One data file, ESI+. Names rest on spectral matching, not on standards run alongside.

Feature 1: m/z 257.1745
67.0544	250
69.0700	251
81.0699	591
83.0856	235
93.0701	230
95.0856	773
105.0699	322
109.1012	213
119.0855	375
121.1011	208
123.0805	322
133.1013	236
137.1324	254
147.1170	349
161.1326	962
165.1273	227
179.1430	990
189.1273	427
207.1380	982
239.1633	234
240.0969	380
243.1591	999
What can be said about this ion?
Composition C14H25O4+; not identified further. Observed at 3.8 min.

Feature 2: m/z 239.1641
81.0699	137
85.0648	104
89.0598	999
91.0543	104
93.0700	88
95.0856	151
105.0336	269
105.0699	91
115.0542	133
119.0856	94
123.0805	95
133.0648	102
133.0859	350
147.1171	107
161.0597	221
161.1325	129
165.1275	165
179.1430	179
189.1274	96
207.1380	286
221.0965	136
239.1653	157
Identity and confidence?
Peaks explained: 207.1380 C13H19O2+, 179.1430 C12H19O+, 165.1275 C11H17O+, 105.0336 C7H5O+, 95.0856 C7H11+, 81.0699 C6H9+. Composition C14H23O3+; not identified further. Observed at 3.8 min.

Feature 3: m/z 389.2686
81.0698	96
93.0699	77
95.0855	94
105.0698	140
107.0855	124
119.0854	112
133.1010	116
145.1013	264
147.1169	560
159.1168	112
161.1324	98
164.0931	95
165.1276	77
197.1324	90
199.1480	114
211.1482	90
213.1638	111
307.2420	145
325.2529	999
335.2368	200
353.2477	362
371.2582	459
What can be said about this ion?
Assigned ions: 371.2582 C24H35O3+, 353.2477 C24H33O2+, 335.2368 C24H31O+, 325.2529 C23H33O+, 147.1169 C11H15+, 145.1013 C11H13+. Composition C24H37O4+; not identified further. Class: Steroids and steroid derivatives. Observed at 3.8 min.

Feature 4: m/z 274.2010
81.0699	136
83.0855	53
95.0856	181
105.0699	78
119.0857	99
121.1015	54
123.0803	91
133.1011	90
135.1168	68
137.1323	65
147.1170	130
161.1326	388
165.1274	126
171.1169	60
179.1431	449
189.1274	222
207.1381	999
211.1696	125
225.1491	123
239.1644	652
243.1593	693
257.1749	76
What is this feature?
Fragments: 243.1593 C13H23O4+, 207.1381 C13H19O2+. Composition C14H28NO4+; not identified further. Observed at 3.8 min.

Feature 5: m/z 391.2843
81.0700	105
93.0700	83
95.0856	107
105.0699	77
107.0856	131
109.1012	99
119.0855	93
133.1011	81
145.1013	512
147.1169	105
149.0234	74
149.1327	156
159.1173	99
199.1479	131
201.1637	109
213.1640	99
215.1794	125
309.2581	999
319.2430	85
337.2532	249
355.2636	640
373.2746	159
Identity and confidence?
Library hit: 12-Ketolithocholic acid; C24H38O4; [M+H]+; CC(CCC(=O)O)C1CCC2C3CCC4CC(O)CCC4(C)C3CC(=O)C12C. Compound class: Lipids and lipid-like molecules > Steroids and steroid derivatives. Observed at 3.8 min.

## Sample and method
Source: Labrenzia alba
Acquired on: Q Exactive Plus
Preparation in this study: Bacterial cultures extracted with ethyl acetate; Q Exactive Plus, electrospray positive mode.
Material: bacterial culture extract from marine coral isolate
Extract: ethyl acetate
Method: Q Exactive Plus, positive ESI
Data set: 18 Bacterial Strains 03092020
Accession: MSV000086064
